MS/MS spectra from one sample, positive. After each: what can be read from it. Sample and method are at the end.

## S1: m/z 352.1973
strong, >50%: 174.1124 [C8H16NO3+ (C7H14O5 lost)]	160.0968 [C7H14NO3+ (C8H16O5 lost)]
medium, 15-50%: 98.0603 [C5H8NO+]	74.0601 [C3H8NO+]	142.0863 [C7H12NO2+]	118.0864 [C5H12NO2+]	88.0759 [C4H10NO+]	320.1699 [C14H26NO7+ (CH4O lost)]	83.0492 [C5H7O+]	58.0653 [C3H8N+]	132.1019 [C6H14NO2+]	110.0602 [C6H8NO+]	102.0552 [C4H8NO2+]
weak, <15%: 192.1229 [C8H18NO4+ (C7H12O4 lost)]
Interpretation: C15H30NO8+; most likely C15H29NO8 as [M+H]+. No structure assigned. tR 1.8 min.

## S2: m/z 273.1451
strong, >50%: 231.1341 [C10H19N2O4+ (C2H2O lost)]
medium, 15-50%: 214.1073 [C10H16NO4+ (C2H5NO lost)]	213.1233 [C10H17N2O3+ (C2H4O2 lost)]	110.0603 [C6H8NO+ (C6H13NO4 lost)]	88.0758 [C4H10NO+ (C8H11NO4 lost)]	255.1348 [C12H19N2O4+ (H2O lost)]
weak, <15%: 169.0975 [C8H13N2O2+ (C4H8O3 lost)]	182.0810 [C9H12NO3+ (C3H9NO2 lost)]	152.0705 [C8H10NO2+ (C4H11NO3 lost)]	151.0865 [C8H11N2O+ (C4H10O4 lost)]	140.0704 [C7H10NO2+ (C5H11NO3 lost)]	82.0652 [C5H8N+ (C7H13NO5 lost)]	86.0601 [C4H8NO+ (C8H13NO4 lost)]	101.0605 [C5H9O2+ (C7H12N2O3 lost)]
Interpretation: Ion formula C12H21N2O5+; adduct and structure open. tR 1.9 min.

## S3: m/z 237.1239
strong, >50%: 237.1242 [C12H17N2O3+ (precursor)]
medium, 15-50%: 164.0706 [C9H10NO2+ (C3H7NO lost)]	219.1132 [C12H15N2O2+ (H2O lost)]
weak, <15%: 146.0602 [C9H8NO+ (C3H9NO2 lost)]	120.0809 [C8H10N+ (C4H7NO3 lost)]	74.0237 [C2H4NO2+ (C10H13NO lost)]	158.0834 [C10H10N2+•]	191.1187 [C11H15N2O+ (CH2O2 lost)]	175.1233 [C11H15N2+ (CH2O3 lost)]	127.0393 [C6H7O3+ (C6H10N2 lost)]	177.0887	219.0778	136.0755 [C8H10NO+ (C4H7NO2 lost)]	179.1064 [C11H15O2+ (CH2N2O lost)]
Interpretation: C12H17N2O3+; most likely C12H16N2O3 as [M+H]+. No structure assigned. tR 1.9 min.

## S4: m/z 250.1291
strong, >50%: 126.0550 [C6H8NO2+ (C4H12O4 lost)]	200.0915 [C9H14NO4+ (CH6O2 lost)]	182.0811 [C9H12NO3+ (CH8O3 lost)]	158.0812 [C7H12NO3+ (C3H8O3 lost)]
medium, 15-50%: 140.0705 [C7H10NO2+ (C3H10O4 lost)]	218.1022 [C9H16NO5+ (CH4O lost)]	84.0446 [C4H6NO+ (C6H14O5 lost)]	141.0545 [C7H9O3+ (C3H11NO3 lost)]	98.0604 [C5H8NO+ (C5H12O5 lost)]	138.0549 [C7H8NO2+ (C3H12O4 lost)]
weak, <15%: 108.0447 [C6H6NO+ (C4H14O5 lost)]	109.0286 [C6H5O2+ (C4H15NO4 lost)]	232.1341	176.1066
Interpretation: C10H20NO6+; most likely C10H19NO6 as [M+H]+. No structure assigned. tR 1.9 min.

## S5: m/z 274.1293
strong, >50%: 274.1280 [C12H20NO6+ (precursor)]
medium, 15-50%: 228.1233 [C11H18NO4+ (CH2O2 lost)]	84.0810 [C5H10N+ (C7H10O6 lost)]	200.0916 [C9H14NO4+ (C3H6O2 lost)]	86.0966 [C5H12N+ (C7H8O6 lost)]
weak, <15%: 238.1075 [C12H16NO4+ (2 H2O lost)]	152.0705 [C8H10NO2+ (C4H10O4 lost)]	182.0809 [C9H12NO3+ (C3H8O3 lost)]	157.1336	256.1162	174.1125 [C8H16NO3+ (C4H4O3 lost)]	154.0861 [C8H12NO2+ (C4H8O4 lost)]	224.0917 [C11H14NO4+ (CH6O2 lost)]	113.0601 [C6H9O2+ (C6H11NO4 lost)]
Interpretation: C12H20NO6+; most likely C12H19NO6 as [M+H]+. No structure assigned. Likely class: Carboxylic acids and derivatives. tR 1.9 min.

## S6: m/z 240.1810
strong, >50%: 195.1225 [C8H19O5+ (C2H7N lost)]
medium, 15-50%: 89.0599 [C4H9O2+ (C6H17NO3 lost)]	133.0859
weak, <15%: 107.0705 [C4H11O3+ (C6H15NO2 lost)]	177.1120 [C8H17O4+ (C2H9NO lost)]	151.0965 [C6H15O4+ (C4H11NO lost)]	222.1481	159.0653	120.0809	103.0394	173.0808	180.1376	155.0340	99.0444
Interpretation: C10H26NO5+; most likely C10H22O5 as [M+NH4]+. No structure assigned. Likely class: Organooxygen compounds. tR 1.9 min.
Possible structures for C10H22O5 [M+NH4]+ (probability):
  3,6,9,12-Tetraoxatetradecan-1-ol, CCOCCOCCOCCOCCO: 43%
  other: 57%

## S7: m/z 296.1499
strong, >50%: 296.1495 [C15H22NO5+ (precursor)]
medium, 15-50%: 88.0394 [C3H6NO2+]
weak, <15%: 238.1074 [C12H16NO4+ (C3H6O lost)]	236.1283 [C13H18NO3+ (C2H4O2 lost)]	178.0860 [C10H12NO2+ (C5H10O3 lost)]	194.1172 [C11H16NO2+ (C4H6O3 lost)]	151.0755 [C9H11O2+ (C6H11NO3 lost)]	149.0959 [C10H13O+ (C5H9NO4 lost)]	278.1404	127.0391 [C6H7O3+ (C9H15NO2 lost)]	191.1063 [C12H15O2+ (C3H7NO3 lost)]	218.1184 [C13H16NO2+ (C2H6O3 lost)]	94.0655 [C6H8N+]	160.0759 [C10H10NO+ (C5H12O4 lost)]
Interpretation: C15H22NO5+; most likely C15H21NO5 as [M+H]+. No structure assigned. tR 1.9 min.

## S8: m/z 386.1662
strong, >50%: 155.0339 [C7H7O4+]
medium, 15-50%: 173.0444 [C7H9O5+]	85.0285 [C4H5O2+]	191.0548 [C7H11O6+ (C7H17NO5 lost)]	131.0338 [C5H7O4+]
weak, <15%: 111.0443 [C6H7O2+]	113.0235 [C5H5O3+]	87.0443 [C4H7O2+]	83.0493 [C5H7O+]	99.0443 [C5H7O2+]	159.0287 [C6H7O5+]	127.0390 [C6H7O3+]	129.0547 [C6H9O3+]	75.0442 [C3H7O2+]
Interpretation: C14H28NO11+; most likely C14H24O11 as [M+NH4]+. No structure assigned. tR 1.9 min.

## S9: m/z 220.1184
strong, >50%: 170.0810 [C8H12NO3+ (CH6O2 lost)]
medium, 15-50%: 128.0705 [C6H10NO2+ (C3H8O3 lost)]	111.0442 [C6H7O2+ (C3H11NO3 lost)]	126.0549 [C6H8NO2+ (C3H10O3 lost)]	83.0492 [C5H7O+ (C4H11NO4 lost)]	84.0445 [C4H6NO+ (C5H12O4 lost)]	188.0915 [C8H14NO4+ (CH4O lost)]
weak, <15%: 60.0446 [C2H6NO+ (C7H12O4 lost)]	110.0603 [C6H8NO+ (C3H10O4 lost)]	152.0706 [C8H10NO2+ (CH8O3 lost)]	82.0652 [C5H8N+ (C4H10O5 lost)]	98.0603 [C5H8NO+ (C4H10O4 lost)]	86.0601 [C4H8NO+ (C5H10O4 lost)]
Interpretation: C9H18NO5+; most likely C9H17NO5 as [M+H]+. No structure assigned. tR 2.0 min.

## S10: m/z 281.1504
strong, >50%: 281.1498 [C14H21N2O4+ (precursor)]
medium, 15-50%: 245.1287 [C14H17N2O2+ (2 H2O lost)]	263.1389 [C14H19N2O3+ (H2O lost)]
weak, <15%: 263.1052	221.1290 [C12H17N2O2+ (C2H4O2 lost)]	123.0797	136.0759 [C8H10NO+ (C6H11NO3 lost)]	122.0711	72.0808
Interpretation: Ion formula C14H21N2O4+; adduct and structure open. tR 2.0 min.
Possible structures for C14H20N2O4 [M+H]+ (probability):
  NCCCC(NC(Cc1ccccc1)C(=O)O)C(=O)O: 16%
  2,5-bis(propylamino)terephthalic acid, CCCNc1cc(C(=O)O)c(NCCC)cc1C(=O)O: 9%
  other: 75%

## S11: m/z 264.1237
strong, >50%: 264.1237 [C14H18NO4+ (precursor)]
medium, 15-50%: 246.1127 [C14H16NO3+ (H2O lost)]
weak, <15%: 154.0499 [C7H8NO3+ (C7H10O lost)]	126.0550 [C6H8NO2+ (C8H10O2 lost)]	232.0811	218.1177 [C13H16NO2+ (CH2O2 lost)]	84.0445 [C4H6NO+ (C10H12O3 lost)]	172.0605 [C7H10NO4+ (C7H8 lost)]	111.0443 [C6H7O2+ (C8H11NO2 lost)]	232.1174	214.1068 [C10H16NO4+ (C4H2 lost)]	214.0711	83.0493 [C5H7O+ (C9H11NO3 lost)]	138.0547 [C7H8NO2+ (C7H10O2 lost)]
Interpretation: Ion formula C14H18NO4+; adduct and structure open. tR 2.0 min.

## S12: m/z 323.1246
strong, >50%: 323.1248 [C15H19N2O6+ (precursor)]
medium, 15-50%: 305.1134 [C15H17N2O5+ (H2O lost)]
weak, <15%: 305.1509	122.0602 [C7H8NO+]	71.0492 [C4H7O+]	261.1237 [C14H17N2O3+ (CH2O3 lost)]	306.0987	287.1023 [C15H15N2O4+ (2 H2O lost)]	164.0711 [C9H10NO2+ (C6H9NO4 lost)]	85.0285 [C4H5O2+]	101.0601 [C5H9O2+]	277.1183 [C14H17N2O4+ (CH2O2 lost)]	87.0443 [C4H7O2+]	291.0987 [C14H15N2O5+ (CH4O lost)]
Interpretation: Ion formula C15H19N2O6+; adduct and structure open. tR 2.0 min.

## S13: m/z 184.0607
strong, >50%: 170.0447 [C7H8NO4+ (CH2 lost)]	142.0500 [C6H8NO3+ (C2H2O lost)]
medium, 15-50%: 184.0603 [C8H10NO4+ (precursor)]
weak, <15%: 152.1070	128.0567	106.0290 [C6H4NO+ (C2H6O3 lost)]	142.0861	124.0758	124.0393	125.0598
Interpretation: Ion formula C8H10NO4+; adduct and structure open. tR 2.1 min.

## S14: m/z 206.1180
strong, >50%: 206.1174 [C12H16NO2+ (precursor)]
medium, 15-50%: 113.0599 [C6H9O2+ (C6H7N lost)]
weak, <15%: 85.0649 [C5H9O+ (C7H7NO lost)]	160.1119 [C11H14N+ (CH2O2 lost)]	188.1059	178.1221 [C11H16NO+ (CO lost)]	88.0759 [C4H10NO+ (C8H6O lost)]	145.0887	97.0652 [C6H9O+ (C6H7NO lost)]	156.0655	132.1018	164.1164	81.0337 [C5H5O+ (C7H11NO lost)]	188.1424
Interpretation: Ion formula C12H16NO2+; adduct and structure open. tR 2.1 min.

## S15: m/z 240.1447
strong, >50%: 159.0652 [C7H11O4+ (C2H11NO2 lost)]	191.0912 [C8H15O5+ (CH7NO lost)]
medium, 15-50%: 99.0444 [C5H7O2+ (C4H15NO4 lost)]	127.0390 [C6H7O3+ (C3H15NO3 lost)]	87.0443 [C4H7O2+ (C5H15NO4 lost)]	141.0545 [C7H9O3+ (C2H13NO3 lost)]
weak, <15%: 81.0336 [C5H5O+ (C4H17NO5 lost)]	173.0807 [C8H13O4+ (CH9NO2 lost)]	85.0286 [C4H5O2+ (C5H17NO4 lost)]	113.0600 [C6H9O2+ (C3H13NO4 lost)]	71.0492 [C4H7O+ (C5H15NO5 lost)]	97.0287 [C5H5O2+ (C4H17NO4 lost)]	222.1485	134.0270
Interpretation: C9H22NO6+; most likely C9H18O6 as [M+NH4]+. No structure assigned. tR 2.1 min.

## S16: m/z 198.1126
strong, >50%: 166.0862 [C9H12NO2+ (CH4O lost)]
medium, 15-50%: 156.1019 [C8H14NO2+ (C2H2O lost)]
weak, <15%: 198.1118 [C10H16NO3+ (precursor)]	151.0628 [C8H9NO2+•]	124.0758 [C7H10NO+ (C3H6O2 lost)]	123.0680	180.1381	120.0444	138.0913	122.0601
Interpretation: C10H16NO3+; most likely C10H15NO3 as [M+H]+. No structure assigned. tR 2.1 min.

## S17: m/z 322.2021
strong, >50%: 322.2015 [C18H28NO4+ (precursor)]
medium, 15-50%: 138.0549 [C7H8NO2+ (C11H20O2 lost)]
weak, <15%: 168.0655 [C8H10NO3+ (C10H18O lost)]	186.0760 [C8H12NO4+ (C10H16 lost)]	126.0550 [C6H8NO2+ (C12H20O2 lost)]	144.0656 [C6H10NO3+ (C12H18O lost)]	290.1234	290.1593	98.0603 [C5H8NO+]	123.1044	144.1018 [C7H14NO2+ (C11H14O2 lost)]	84.0445 [C4H6NO+]	99.0444 [C5H7O2+]	304.1244
Interpretation: Ion formula C18H28NO4+; adduct and structure open. tR 2.1 min.

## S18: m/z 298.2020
strong, >50%: 298.2016 [C16H28NO4+ (precursor)]	186.1123 [C9H16NO3+ (C7H12O lost)]
medium, 15-50%: 280.1911 [C16H26NO3+ (H2O lost)]	126.0550 [C6H8NO2+ (C10H20O2 lost)]	168.1019 [C9H14NO2+ (C7H14O2 lost)]	127.0389 [C6H7O3+ (C10H21NO lost)]
weak, <15%: 213.0759	137.0961	264.1231	83.0856 [C6H11+]	249.0973	280.1558	88.0395 [C3H6NO2+]	139.0390 [C7H7O3+ (C9H21NO lost)]
Interpretation: Ion formula C16H28NO4+; adduct and structure open. tR 2.1 min.

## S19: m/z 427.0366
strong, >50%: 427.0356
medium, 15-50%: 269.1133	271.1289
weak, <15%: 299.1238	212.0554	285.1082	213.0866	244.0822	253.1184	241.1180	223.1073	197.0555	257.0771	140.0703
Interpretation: No annotation. tR 2.2 min.

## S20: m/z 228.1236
strong, >50%: 228.1223 [C11H18NO4+ (precursor)]	168.1019 [C9H14NO2+ (C2H4O2 lost)]
medium, 15-50%: 122.0965 [C8H12N+ (C3H6O4 lost)]	88.0395 [C3H6NO2+ (C8H12O2 lost)]	126.0551 [C6H8NO2+ (C5H10O2 lost)]
weak, <15%: 80.0495 [C5H6N+ (C6H12O4 lost)]	150.0914 [C9H12NO+ (C2H6O3 lost)]	95.0858 [C7H11+ (C4H7NO4 lost)]	210.1119 [C11H16NO3+ (H2O lost)]	123.0806	152.1434	182.1172 [C10H16NO2+ (CH2O2 lost)]	102.0554 [C4H8NO2+ (C7H10O2 lost)]	81.0701
Interpretation: C11H18NO4+; most likely C11H17NO4 as [M+H]+. No structure assigned. Likely class: Carboxylic acids and derivatives. tR 2.2 min.

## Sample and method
Listed for the study as a whole: environmental samples, Synechococcus
Mass spectrometer: Q Exactive
Method: positive mode, Q Exactive, MS2 DDA
Material: marine DOM extract only
Project: DOM LCMS Interlab Ring Trial - Lab 2
Repository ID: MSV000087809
